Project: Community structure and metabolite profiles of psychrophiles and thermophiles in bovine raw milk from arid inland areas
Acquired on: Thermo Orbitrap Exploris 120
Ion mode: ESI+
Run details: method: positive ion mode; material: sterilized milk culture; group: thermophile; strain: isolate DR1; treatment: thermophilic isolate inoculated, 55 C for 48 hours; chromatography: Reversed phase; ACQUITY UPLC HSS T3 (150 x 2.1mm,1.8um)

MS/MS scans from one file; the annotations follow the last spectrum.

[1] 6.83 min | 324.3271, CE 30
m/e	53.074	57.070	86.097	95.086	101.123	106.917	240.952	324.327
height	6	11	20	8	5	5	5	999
ion	-	C4H9+	C5H12N+	C7H11+	-	-	-	C21H42NO+ precursor
[2] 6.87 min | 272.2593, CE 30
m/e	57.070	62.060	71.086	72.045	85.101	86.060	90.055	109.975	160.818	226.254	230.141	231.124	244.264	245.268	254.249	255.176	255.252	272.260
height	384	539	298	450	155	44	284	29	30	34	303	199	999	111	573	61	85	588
ion	C4H9+	C2H8NO+	C5H11+	C3H6NO+	C6H13+	C4H8NO+	C3H8NO2+	-	-	-	-	-	C15H34NO+ (loss of CO)	-	C16H32NO+ (loss of H2O)	-	-	C16H34NO2+ precursor
[3] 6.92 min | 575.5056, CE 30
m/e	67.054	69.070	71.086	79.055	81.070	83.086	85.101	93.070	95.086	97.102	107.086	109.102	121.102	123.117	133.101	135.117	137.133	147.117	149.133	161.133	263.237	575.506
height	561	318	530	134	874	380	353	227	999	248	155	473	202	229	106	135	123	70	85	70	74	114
ion	C5H7+	C5H9+	C5H11+	C6H7+	C6H9+	C6H11+	C6H13+	C7H9+	C7H11+	C7H13+	C8H11+	C8H13+	C9H13+	C9H15+	C10H13+	C10H15+	C10H17+	C11H15+	C11H17+	C12H17+	C18H31O+	C37H67O4+ precursor
[4] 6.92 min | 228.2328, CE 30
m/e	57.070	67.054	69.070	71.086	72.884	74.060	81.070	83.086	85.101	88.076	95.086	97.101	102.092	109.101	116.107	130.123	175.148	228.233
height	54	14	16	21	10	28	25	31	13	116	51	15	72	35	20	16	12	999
ion	C4H9+	C5H7+	C5H9+	C5H11+	-	C3H8NO+	C6H9+	C6H11+	C6H13+	C4H10NO+	C7H11+	C7H13+	C5H12NO+	C8H13+	C6H14NO+	C7H16NO+ (loss of C7H14)	-	C14H30NO+ precursor
[5] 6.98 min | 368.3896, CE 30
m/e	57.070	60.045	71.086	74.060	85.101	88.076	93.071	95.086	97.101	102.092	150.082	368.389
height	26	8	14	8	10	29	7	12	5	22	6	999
ion	C4H9+	C2H6NO+	C5H11+	C3H8NO+	C6H13+	C4H10NO+	C7H9+	C7H11+	C7H13+	C5H12NO+	-	C24H50NO+ precursor
[6] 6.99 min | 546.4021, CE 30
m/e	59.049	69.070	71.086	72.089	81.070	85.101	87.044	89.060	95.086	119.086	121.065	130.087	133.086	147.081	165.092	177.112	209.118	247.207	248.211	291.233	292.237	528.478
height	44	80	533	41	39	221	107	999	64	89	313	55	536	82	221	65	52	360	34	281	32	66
ion	C3H7O+	C5H9+	C5H11+	-	-	C6H13+	C4H7O2+	-	C7H11+	C9H11+	C8H9O+	-	-	C10H11O+	C10H13O2+	-	C12H17O3+	C17H27O+	-	C19H31O2+	-	-
[7] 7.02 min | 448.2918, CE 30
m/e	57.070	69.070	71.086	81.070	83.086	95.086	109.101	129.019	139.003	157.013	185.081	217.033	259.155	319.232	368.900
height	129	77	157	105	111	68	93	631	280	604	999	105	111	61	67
ion	C4H9+	C5H9+	C5H11+	C6H9+	C6H11+	C7H11+	C8H13+	C5H5O4+	-	C6H5O5+	C9H13O4+	-	C13H23O5+	-	-
[8] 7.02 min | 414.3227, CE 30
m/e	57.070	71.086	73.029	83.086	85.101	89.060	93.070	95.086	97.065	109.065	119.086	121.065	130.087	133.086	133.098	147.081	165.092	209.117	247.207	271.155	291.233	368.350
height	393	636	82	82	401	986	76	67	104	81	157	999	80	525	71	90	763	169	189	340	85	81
ion	C4H9+	C5H11+	C3H5O2+	C6H11+	C6H13+	-	C7H9+	C7H11+	C6H9O+	C7H9O+	C9H11+	C8H9O+	-	-	-	C10H11O+	C10H13O2+	C12H17O3+	-	C14H23O5+	-	-
[9] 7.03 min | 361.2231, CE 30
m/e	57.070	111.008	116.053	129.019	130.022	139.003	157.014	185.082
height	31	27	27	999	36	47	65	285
ion	C4H9+ from *CCCC	C5H3O3+	-	C5H5O4+	-	-	C6H5O5+	C9H13O4+
[10] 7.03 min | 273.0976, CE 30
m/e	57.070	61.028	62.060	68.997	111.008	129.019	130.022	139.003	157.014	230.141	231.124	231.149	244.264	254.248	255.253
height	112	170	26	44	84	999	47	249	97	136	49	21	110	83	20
ion	C4H9+	C2H5O2+	-	C3HO2+	C5H3O3+	C5H5O4+	-	-	C6H5O5+	-	-	-	-	-	-
[11] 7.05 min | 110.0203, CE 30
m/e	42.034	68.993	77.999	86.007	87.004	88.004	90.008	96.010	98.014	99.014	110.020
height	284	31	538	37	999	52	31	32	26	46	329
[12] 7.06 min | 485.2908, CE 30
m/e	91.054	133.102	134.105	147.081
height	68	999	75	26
ion	C7H7+	C10H13+	-	C10H11O+
[13] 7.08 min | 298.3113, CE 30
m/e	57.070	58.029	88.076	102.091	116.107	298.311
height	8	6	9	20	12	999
ion	C4H9+	C2H4NO+	C4H10NO+	C5H12NO+	C6H14NO+	C19H40NO+ precursor
[14] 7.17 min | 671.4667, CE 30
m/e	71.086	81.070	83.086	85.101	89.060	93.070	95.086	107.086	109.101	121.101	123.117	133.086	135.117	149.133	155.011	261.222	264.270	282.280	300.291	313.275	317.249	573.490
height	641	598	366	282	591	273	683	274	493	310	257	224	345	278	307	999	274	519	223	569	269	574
ion	C5H11+	C6H9+	C6H11+	C6H13+	-	C7H9+	C7H11+	C8H11+	C8H13+	C9H13+	C9H15+	-	C10H15+	C11H17+	C3H8O5P+	C18H29O+	-	-	-	C19H37O3+	C21H33O2+	C37H65O4+ (loss of H3PO4)
[15] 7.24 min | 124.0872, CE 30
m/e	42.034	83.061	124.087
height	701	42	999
ion	C2H4N+ (loss of C4H6N2)	C4H7N2+ (loss of C2H3N)	C6H10N3+ precursor
[16] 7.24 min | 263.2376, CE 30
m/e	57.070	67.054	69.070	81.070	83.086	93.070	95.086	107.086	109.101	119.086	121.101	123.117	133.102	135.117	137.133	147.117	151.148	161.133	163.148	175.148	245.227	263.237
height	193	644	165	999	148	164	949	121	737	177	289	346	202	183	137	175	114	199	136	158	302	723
ion	C4H9+	C5H7+	C5H9+	C6H9+	C6H11+	C7H9+	C7H11+	C8H11+	C8H13+	C9H11+	C9H13+	C9H15+	C10H13+	C10H15+	C10H17+	C11H15+	C11H19+	C12H17+	C12H19+	C13H19+ (loss of C5H12O)	C18H29+ (loss of H2O)	C18H31O+ precursor
[17] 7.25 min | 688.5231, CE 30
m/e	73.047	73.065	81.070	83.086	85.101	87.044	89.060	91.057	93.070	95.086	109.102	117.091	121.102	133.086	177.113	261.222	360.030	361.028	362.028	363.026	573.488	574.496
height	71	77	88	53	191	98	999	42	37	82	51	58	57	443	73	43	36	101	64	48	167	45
ion	-	C4H9O+	C6H9+	C6H11+	C6H13+	C4H7O2+	C4H9O2+	-	-	C7H11+	C8H13+	C6H13O2+	C9H13+	C6H13O3+	C8H17O4+	C18H29O+	-	-	-	-	-	-
[18] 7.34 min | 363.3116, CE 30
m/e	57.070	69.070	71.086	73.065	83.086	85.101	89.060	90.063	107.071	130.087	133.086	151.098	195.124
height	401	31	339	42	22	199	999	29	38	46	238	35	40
ion	C4H9+	C5H9+	C5H11+	C4H9O+	C6H11+	C6H13+	-	-	C4H11O3+	-	-	C6H15O4+	C8H19O5+
[19] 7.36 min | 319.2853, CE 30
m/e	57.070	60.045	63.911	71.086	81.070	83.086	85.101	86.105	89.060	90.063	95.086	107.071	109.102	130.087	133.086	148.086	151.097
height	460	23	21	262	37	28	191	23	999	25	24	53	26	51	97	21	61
ion	C4H9+	-	-	C5H11+	-	-	C6H13+	-	-	-	-	C4H11O3+	-	-	-	-	C6H15O4+
[20] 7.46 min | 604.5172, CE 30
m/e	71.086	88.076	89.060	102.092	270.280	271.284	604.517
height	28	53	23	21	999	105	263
ion	-	-	-	-	C17H36NO+	-	C34H70NO7+ precursor

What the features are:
1 (324.3271): Composition C21H42NO+; not identified further. (p = 0.98)
2 (272.2593): [M+H]+ of NAE 14:0, C16H33NO2 (rule-based lipid annotation).
3 (575.5056): Composition C37H67O4+; not identified further. Likely class: Glycerolipids. (p = 1.00)
4 (228.2328): Tetradecanamide, CCCCCCCCCCCCCC(N)=O or a close isomer (C14H29NO, [M+H]+). Likely class: Fatty Acyls.
Structure candidates for C14H29NO [M+H]+, most likely first: Tetradecanamide, CCCCCCCCCCCCCC(N)=O (0.91) | none of these (0.09)
5 (368.3896): C24H50NO+; most likely C24H49NO as [M+H]+. No structure assigned.
Structure candidates for C24H49NO [M+H]+, most likely first: tetracosanamide, CCCCCCCCCCCCCCCCCCCCCCCC(N)=O (0.39) | none of these (0.61)
6 (546.4021): C29H56NO8+; most likely C29H52O8 as [M+NH4]+. No structure assigned. Likely class: Phenol ethers. (p = 0.97).
Structure candidates for C29H52O8 [M+NH4]+, most likely first: CCCCCCCCCc1ccc(OCCOCCOCCOCCOCCOCCOCCO)cc1 (0.49) | CCCCCCC(C)(C)c1ccc(OCCOCCOCCOCCOCCOCCOCCO)cc1 (0.06) | CCC(C)CCC(CC)c1ccc(OCCOCCOCCOCCOCCOCCOCCO)cc1 (0.05) | CC(C)CCCCCCc1ccc(OCCOCCOCCOCCOCCOCCOCCO)cc1 (0.03) | none of these (0.37)
7 (448.2918): C22H42NO8+; most likely C22H38O8 as [M+NH4]+. No structure assigned. (p = 0.98)
8 (414.3227): Composition C23H44NO5+; not identified further. (p = 1.00)
9 (361.2231): [M+H]+, C18H32O7, CCCCOC(=O)CC(O)(CC(=O)OCCCC)C(=O)OCCCC, Tributyl citrate [level 2]. (Organic acids and derivatives > Carboxylic acids and derivatives)
10 (273.0976): Composition C12H17O7+; not identified further. Likely class: Carboxylic acids and derivatives.
11 (110.0203): Not annotated.
12 (485.2908): C29H40O6, [M+H]+: CCCc1ccc(C2OC(C(O)CO)C3OC(c4ccc(CCC)cc4)OC(CCC)C3O2)cc1 or an isomer (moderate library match). Class: Benzene and substituted derivatives.
13 (298.3113): C19H40NO+; most likely C19H39NO as [M+H]+. No structure assigned. Likely class: Fatty Acyls. (p = 0.99).
Structure candidates for C19H39NO [M+H]+, most likely first: N-methyloctadecanamide, CCCCCCCCCCCCCCCCCC(=O)NC (0.43) | none of these (0.57)
14 (671.4667): [M+H]+ of PA 34:3, C37H67O8P. (p = 0.90)
15 (124.0872): C6H10N3+; most likely C6H9N3 as [M+H]+. No structure assigned.
Structure candidates for C6H9N3 [M+H]+, most likely first: 2,4,6-trimethyl-1,3,5-triazine, Cc1nc(C)nc(C)n1 (0.43) | 3,3'-Iminobispropanenitrile, N#CCCNCCC#N (0.10) | 2,5-dimethylpyrimidin-4-amine, Cc1ncc(C)c(N)n1 (0.03) | none of these (0.44)
16 (263.2376): Composition C18H31O+; not identified further. Likely class: Fatty Acyls. (p = 1.00)
17 (688.5231): C34H74NO12+; most likely C34H70O12 as [M+NH4]+. No structure assigned. Likely class: Organooxygen compounds. (p = 0.93).
Structure candidates for C34H70O12 [M+NH4]+, most likely first: CCCCCCCCCCCCOCCOCCOCCOCCOCCOCCOCCOCCOCCOCCOCCO (0.50) | none of these (0.50)
18 (363.3116): Neutral formula C20H42O5 ([M+H]+); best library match 3,6,9,12-Tetraoxatetracosan-1-ol, SMILES C(CCCC)CCCCCCCOCCOCCOCCOCCO. Chain isomers are possible.
19 (319.2853): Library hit: Triethylene Glycol Monododecyl Ether; C18H38O4; [M+H]+; CCCCCCCCCCCCOCCOCCOCCO. Chain, branch and double-bond positions are not determined.
20 (604.5172): Level 4: C34H70NO7+.
